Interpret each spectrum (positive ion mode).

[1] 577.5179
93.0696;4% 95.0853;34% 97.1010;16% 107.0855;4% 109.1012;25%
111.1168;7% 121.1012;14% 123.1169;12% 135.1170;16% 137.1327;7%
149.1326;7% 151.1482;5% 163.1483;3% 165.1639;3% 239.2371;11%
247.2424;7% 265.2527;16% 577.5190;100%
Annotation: The ion is C37H69O4+. Class: Glycerolipids. Retention 1410 s.
Peak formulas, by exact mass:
  577.5190 = precursor
  265.2527 = C18H33O+
  247.2424 = C18H31+
  239.2371 = C16H31O+
  165.1639 = C12H21+
  163.1483 = C12H19+
  151.1482 = C11H19+
  149.1326 = C11H17+
  137.1327 = C10H17+
  135.1170 = C10H15+
  123.1169 = C9H15+
  121.1012 = C9H13+
  111.1168 = C8H15+
  109.1012 = C8H13+
  107.0855 = C8H11+
  97.1010 = C7H13+
  95.0853 = C7H11+
  93.0696 = C7H9+

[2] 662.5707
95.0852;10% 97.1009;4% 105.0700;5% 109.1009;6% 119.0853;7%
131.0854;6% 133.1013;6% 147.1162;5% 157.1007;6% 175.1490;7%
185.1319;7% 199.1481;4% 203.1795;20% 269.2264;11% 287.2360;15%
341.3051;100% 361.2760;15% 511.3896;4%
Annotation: Tentative: DG 18:0_20:4 (C41H72O5, [M+NH4]+). Compound class: diacylglycerol. Retention 1412 s.
Peak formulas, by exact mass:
  361.2760 = C26H35N+•
  341.3051 = C21H41O3+
  287.2360 = C20H31O+
  269.2264 = C20H29+
  203.1795 = C15H23+
  199.1481 = C15H19+
  185.1319 = C14H17+
  175.1490 = C13H19+
  157.1007 = C12H13+
  147.1162 = C11H15+
  133.1013 = C10H13+
  131.0854 = C10H11+
  119.0853 = C9H11+
  109.1009 = C8H13+
  105.0700 = C8H9+
  97.1009 = C7H13+
  95.0852 = C7H11+

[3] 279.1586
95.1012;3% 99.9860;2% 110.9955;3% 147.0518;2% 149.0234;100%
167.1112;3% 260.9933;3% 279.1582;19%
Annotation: C16H23O4+; most likely C16H22O4 as [M+H]+. No structure assigned. Class: Benzene and substituted derivatives. Retention 1414 s.
Chance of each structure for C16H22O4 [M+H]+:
  Diisobutyl phthalate, CC(C)COC(=O)c1ccccc1C(=O)OCC(C)C: 0.29
  Dibutyl phthalate, CCCCOC(=O)c1ccccc1C(=O)OCCCC: 0.07
  Octyl hydrogen phthalate, CCCCCCCCOC(=O)c1ccccc1C(=O)O: 0.07
  none of these: 0.57
Peak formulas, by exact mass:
  279.1582 = precursor
  149.0234 = C8H5O3+

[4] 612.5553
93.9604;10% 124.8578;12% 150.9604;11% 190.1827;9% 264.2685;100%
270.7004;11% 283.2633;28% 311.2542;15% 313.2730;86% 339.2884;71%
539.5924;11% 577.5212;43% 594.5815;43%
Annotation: The ion is C37H74NO5+. Class: Glycerolipids. Retention 1414 s.
Peak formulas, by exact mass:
  577.5212 = C37H69O4+
  339.2884 = C21H39O3+
  313.2730 = C19H37O3+
  283.2633 = C18H35O2+
  264.2685 = C18H34N+

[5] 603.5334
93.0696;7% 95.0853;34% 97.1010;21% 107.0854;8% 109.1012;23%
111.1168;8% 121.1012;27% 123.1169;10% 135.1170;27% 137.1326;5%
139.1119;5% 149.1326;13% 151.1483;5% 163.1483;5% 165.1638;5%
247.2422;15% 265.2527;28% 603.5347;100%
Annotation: C39H71O4+; most likely C39H72O5 as [M+H-H2O]+. No structure assigned. Class: Glycerolipids. Retention 1415 s.
Peak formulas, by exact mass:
  603.5347 = precursor
  265.2527 = C18H33O+
  247.2422 = C18H31+
  165.1638 = C12H21+
  163.1483 = C12H19+
  151.1483 = C11H19+
  149.1326 = C11H17+
  139.1119 = C9H15O+
  137.1326 = C10H17+
  135.1170 = C10H15+
  123.1169 = C9H15+
  121.1012 = C9H13+
  111.1168 = C8H15+
  109.1012 = C8H13+
  107.0854 = C8H11+
  97.1010 = C7H13+
  95.0853 = C7H11+
  93.0696 = C7H9+

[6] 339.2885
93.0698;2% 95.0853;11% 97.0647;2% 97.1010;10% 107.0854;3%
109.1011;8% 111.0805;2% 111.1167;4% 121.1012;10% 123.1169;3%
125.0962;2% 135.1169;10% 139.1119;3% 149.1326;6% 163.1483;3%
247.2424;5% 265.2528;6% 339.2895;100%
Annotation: The ion is C21H39O3+. May be an in-source fragment. Retention 1416 s.
Peak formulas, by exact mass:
  339.2895 = precursor
  265.2528 = C18H33O+
  247.2424 = C18H31+
  163.1483 = C12H19+
  149.1326 = C11H17+
  139.1119 = C9H15O+
  135.1169 = C10H15+
  125.0962 = C8H13O+
  123.1169 = C9H15+
  121.1012 = C9H13+
  111.1167 = C8H15+
  111.0805 = C7H11O+
  109.1011 = C8H13+
  107.0854 = C8H11+
  97.1010 = C7H13+
  97.0647 = C6H9O+
  95.0853 = C7H11+
  93.0698 = C7H9+

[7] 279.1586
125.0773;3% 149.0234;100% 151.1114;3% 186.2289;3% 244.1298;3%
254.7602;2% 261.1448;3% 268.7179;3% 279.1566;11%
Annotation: C16H23O4+; most likely C16H22O4 as [M+H]+. No structure assigned. Class: Benzene and substituted derivatives. Retention 1424 s.
Chance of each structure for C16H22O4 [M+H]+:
  Dibutyl phthalate, CCCCOC(=O)c1ccccc1C(=O)OCCCC: 0.30
  Diisobutyl phthalate, CC(C)COC(=O)c1ccccc1C(=O)OCC(C)C: 0.06
  MEHP, CCCCC(CC)COC(=O)c1ccccc1C(=O)O: 0.04
  Octyl hydrogen phthalate, CCCCCCCCOC(=O)c1ccccc1C(=O)O: 0.03
  none of these: 0.57
Peak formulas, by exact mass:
  279.1566 = precursor
  149.0234 = C8H5O3+

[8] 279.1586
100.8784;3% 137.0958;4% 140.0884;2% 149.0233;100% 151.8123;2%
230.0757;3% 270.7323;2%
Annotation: C16H23O4+; most likely C16H22O4 as [M+H]+. No structure assigned. Class: Benzene and substituted derivatives. Retention 1435 s.
Chance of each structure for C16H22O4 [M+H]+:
  Dibutyl phthalate, CCCCOC(=O)c1ccccc1C(=O)OCCCC: 0.46
  Diisobutyl phthalate, CC(C)COC(=O)c1ccccc1C(=O)OCC(C)C: 0.07
  MEHP, CCCCC(CC)COC(=O)c1ccccc1C(=O)O: 0.05
  Octyl hydrogen phthalate, CCCCCCCCOC(=O)c1ccccc1C(=O)O: 0.05
  none of these: 0.37
Peak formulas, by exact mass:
  149.0233 = C8H5O3+

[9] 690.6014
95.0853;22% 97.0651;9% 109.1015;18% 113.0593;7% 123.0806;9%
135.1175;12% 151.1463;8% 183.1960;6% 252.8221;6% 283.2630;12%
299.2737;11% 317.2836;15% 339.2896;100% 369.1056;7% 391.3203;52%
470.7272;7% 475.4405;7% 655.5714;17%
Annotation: C43H80NO5+; most likely C43H76O5 as [M+NH4]+. No structure assigned. Class: Glycerolipids. Retention 1443 s.
Peak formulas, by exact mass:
  391.3203 = C25H43O3+
  339.2896 = C21H39O3+
  317.2836 = C22H37O+
  299.2737 = C22H35+
  283.2630 = C18H35O2+
  135.1175 = C10H15+
  123.0806 = C8H11O+
  113.0593 = C6H9O2+
  109.1015 = C8H13+
  97.0651 = C6H9O+
  95.0853 = C7H11+

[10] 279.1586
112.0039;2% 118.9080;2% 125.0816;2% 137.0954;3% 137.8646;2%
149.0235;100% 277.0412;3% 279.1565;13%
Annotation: C16H23O4+; most likely C16H22O4 as [M+H]+. No structure assigned. Class: Benzene and substituted derivatives. Retention 1444 s.
Chance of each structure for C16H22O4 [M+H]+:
  Dibutyl phthalate, CCCCOC(=O)c1ccccc1C(=O)OCCCC: 0.46
  Diisobutyl phthalate, CC(C)COC(=O)c1ccccc1C(=O)OCC(C)C: 0.08
  Octyl hydrogen phthalate, CCCCCCCCOC(=O)c1ccccc1C(=O)O: 0.06
  none of these: 0.40
Peak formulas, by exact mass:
  279.1565 = precursor
  149.0235 = C8H5O3+

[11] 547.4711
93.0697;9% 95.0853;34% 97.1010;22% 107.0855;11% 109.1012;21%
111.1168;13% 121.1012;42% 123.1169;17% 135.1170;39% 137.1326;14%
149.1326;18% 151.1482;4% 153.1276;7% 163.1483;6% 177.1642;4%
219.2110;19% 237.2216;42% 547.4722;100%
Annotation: C35H63O4+; most likely C35H64O5 as [M+H-H2O]+. No structure assigned. Class: Glycerolipids. Retention 1453 s.
Peak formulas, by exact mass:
  547.4722 = precursor
  237.2216 = C16H29O+
  219.2110 = C16H27+
  177.1642 = C13H21+
  163.1483 = C12H19+
  153.1276 = C10H17O+
  151.1482 = C11H19+
  149.1326 = C11H17+
  137.1326 = C10H17+
  135.1170 = C10H15+
  123.1169 = C9H15+
  121.1012 = C9H13+
  111.1168 = C8H15+
  109.1012 = C8H13+
  107.0855 = C8H11+
  97.1010 = C7H13+
  95.0853 = C7H11+
  93.0697 = C7H9+

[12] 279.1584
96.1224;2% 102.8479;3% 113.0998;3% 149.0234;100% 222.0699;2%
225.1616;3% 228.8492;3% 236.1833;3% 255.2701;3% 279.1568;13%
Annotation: C16H23O4+; most likely C16H22O4 as [M+H]+. No structure assigned. Class: Benzene and substituted derivatives. Retention 1455 s.
Chance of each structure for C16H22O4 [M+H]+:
  Diisobutyl phthalate, CC(C)COC(=O)c1ccccc1C(=O)OCC(C)C: 0.29
  Dibutyl phthalate, CCCCOC(=O)c1ccccc1C(=O)OCCCC: 0.09
  Octyl hydrogen phthalate, CCCCCCCCOC(=O)c1ccccc1C(=O)O: 0.07
  2-Methyl butyl propyl phthalate, CCCOC(=O)c1ccccc1C(=O)OCC(C)CC: 0.03
  none of these: 0.52
Peak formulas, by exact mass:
  279.1568 = precursor
  149.0234 = C8H5O3+

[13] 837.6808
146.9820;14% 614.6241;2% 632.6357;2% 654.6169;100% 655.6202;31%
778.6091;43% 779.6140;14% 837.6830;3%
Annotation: C47H95N2NaO6P+; most likely C47H95N2O6P as [M+Na]+. No structure assigned. Class: Sphingolipids. Retention 1462 s.
Peak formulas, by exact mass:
  837.6830 = precursor
  778.6091 = C44H86NNaO6P+
  146.9820 = C2H5NaO4P+

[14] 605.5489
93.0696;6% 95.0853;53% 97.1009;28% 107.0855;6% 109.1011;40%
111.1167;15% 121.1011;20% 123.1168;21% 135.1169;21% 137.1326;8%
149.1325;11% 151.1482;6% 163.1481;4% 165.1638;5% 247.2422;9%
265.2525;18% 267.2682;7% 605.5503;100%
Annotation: C39H73O4+; most likely C39H74O5 as [M+H-H2O]+. No structure assigned. Class: Glycerolipids. Retention 1463 s.
Peak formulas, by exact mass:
  605.5503 = precursor
  267.2682 = C18H35O+
  265.2525 = C18H33O+
  247.2422 = C18H31+
  165.1638 = C12H21+
  163.1481 = C12H19+
  151.1482 = C11H19+
  149.1325 = C11H17+
  137.1326 = C10H17+
  135.1169 = C10H15+
  123.1168 = C9H15+
  121.1011 = C9H13+
  111.1167 = C8H15+
  109.1011 = C8H13+
  107.0855 = C8H11+
  97.1009 = C7H13+
  95.0853 = C7H11+
  93.0696 = C7H9+

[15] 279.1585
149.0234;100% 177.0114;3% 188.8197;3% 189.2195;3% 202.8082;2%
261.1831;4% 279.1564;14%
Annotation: C16H23O4+; most likely C16H22O4 as [M+H]+. No structure assigned. Class: Benzene and substituted derivatives. Retention 1464 s.
Chance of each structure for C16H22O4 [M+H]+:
  Dibutyl phthalate, CCCCOC(=O)c1ccccc1C(=O)OCCCC: 0.29
  Diisobutyl phthalate, CC(C)COC(=O)c1ccccc1C(=O)OCC(C)C: 0.08
  Octyl hydrogen phthalate, CCCCCCCCOC(=O)c1ccccc1C(=O)O: 0.06
  none of these: 0.57
Peak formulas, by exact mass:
  279.1564 = precursor
  149.0234 = C8H5O3+

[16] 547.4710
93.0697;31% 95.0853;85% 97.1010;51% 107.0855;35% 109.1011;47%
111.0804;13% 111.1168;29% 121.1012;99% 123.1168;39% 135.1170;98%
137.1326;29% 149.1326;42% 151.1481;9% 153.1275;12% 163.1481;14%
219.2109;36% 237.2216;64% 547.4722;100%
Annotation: C35H63O4+; most likely C35H64O5 as [M+H-H2O]+. No structure assigned. Class: Glycerolipids. Retention 1478 s.
Peak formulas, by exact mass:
  547.4722 = precursor
  237.2216 = C16H29O+
  219.2109 = C16H27+
  163.1481 = C12H19+
  153.1275 = C10H17O+
  151.1481 = C11H19+
  149.1326 = C11H17+
  137.1326 = C10H17+
  135.1170 = C10H15+
  123.1168 = C9H15+
  121.1012 = C9H13+
  111.1168 = C8H15+
  111.0804 = C7H11O+
  109.1011 = C8H13+
  107.0855 = C8H11+
  97.1010 = C7H13+
  95.0853 = C7H11+
  93.0697 = C7H9+

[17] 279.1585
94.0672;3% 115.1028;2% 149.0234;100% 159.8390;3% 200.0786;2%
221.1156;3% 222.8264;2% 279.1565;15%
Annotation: C16H23O4+; most likely C16H22O4 as [M+H]+. No structure assigned. Class: Benzene and substituted derivatives. Retention 1513 s.
Chance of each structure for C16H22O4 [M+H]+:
  Diisobutyl phthalate, CC(C)COC(=O)c1ccccc1C(=O)OCC(C)C: 0.29
  Dibutyl phthalate, CCCCOC(=O)c1ccccc1C(=O)OCCCC: 0.07
  Octyl hydrogen phthalate, CCCCCCCCOC(=O)c1ccccc1C(=O)O: 0.07
  none of these: 0.57
Peak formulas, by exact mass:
  279.1565 = precursor
  149.0234 = C8H5O3+

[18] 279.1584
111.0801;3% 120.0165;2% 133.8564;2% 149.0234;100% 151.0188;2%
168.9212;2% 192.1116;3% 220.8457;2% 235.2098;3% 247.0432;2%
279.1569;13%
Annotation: C16H23O4+; most likely C16H22O4 as [M+H]+. No structure assigned. Class: Benzene and substituted derivatives. Retention 1525 s.
Chance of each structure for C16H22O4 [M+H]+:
  Diisobutyl phthalate, CC(C)COC(=O)c1ccccc1C(=O)OCC(C)C: 0.29
  Dibutyl phthalate, CCCCOC(=O)c1ccccc1C(=O)OCCCC: 0.07
  Octyl hydrogen phthalate, CCCCCCCCOC(=O)c1ccccc1C(=O)O: 0.06
  none of these: 0.58
Peak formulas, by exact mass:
  279.1569 = precursor
  149.0234 = C8H5O3+

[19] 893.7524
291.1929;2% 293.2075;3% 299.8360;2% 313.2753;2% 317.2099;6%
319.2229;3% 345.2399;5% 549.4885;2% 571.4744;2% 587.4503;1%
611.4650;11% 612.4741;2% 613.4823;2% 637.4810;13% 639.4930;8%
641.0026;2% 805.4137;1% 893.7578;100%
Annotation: The ion is C53H101N2O8+. Another ion of the same compound would help confirm this. Retention 1549 s.
Peak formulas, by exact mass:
  893.7578 = precursor
  639.4930 = C36H67N2O7+
  637.4810 = C36H65N2O7+
  611.4650 = C34H63N2O7+
  587.4503 = C33H63O8+
  549.4885 = C35H65O4+
  345.2399 = C17H33N2O5+
  319.2229 = C15H31N2O5+
  313.2753 = C22H35N+•
  293.2075 = C13H29N2O5+

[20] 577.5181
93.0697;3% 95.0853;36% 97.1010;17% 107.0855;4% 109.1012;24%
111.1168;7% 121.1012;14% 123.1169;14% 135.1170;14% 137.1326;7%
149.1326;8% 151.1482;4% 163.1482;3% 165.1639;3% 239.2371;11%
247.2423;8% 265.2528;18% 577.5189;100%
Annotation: The ion is C37H69O4+. Class: Glycerolipids. Retention 1551 s.
Peak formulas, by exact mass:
  577.5189 = precursor
  265.2528 = C18H33O+
  247.2423 = C18H31+
  239.2371 = C16H31O+
  165.1639 = C12H21+
  163.1482 = C12H19+
  151.1482 = C11H19+
  149.1326 = C11H17+
  137.1326 = C10H17+
  135.1170 = C10H15+
  123.1169 = C9H15+
  121.1012 = C9H13+
  111.1168 = C8H15+
  109.1012 = C8H13+
  107.0855 = C8H11+
  97.1010 = C7H13+
  95.0853 = C7H11+
  93.0697 = C7H9+

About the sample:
Source: Homo sapiens
Mass spectrometer: LTQ Orbitrap Velos
Extract: chloroform/methanol lipid phase (MPLEx)
Method: lipidomics LC-MS/MS positive mode, LTQ Orbitrap Velos
Time: 8 h
Treatment: Ebola virus infection
Material: hepatocarcinoma cell line cells
Dataset: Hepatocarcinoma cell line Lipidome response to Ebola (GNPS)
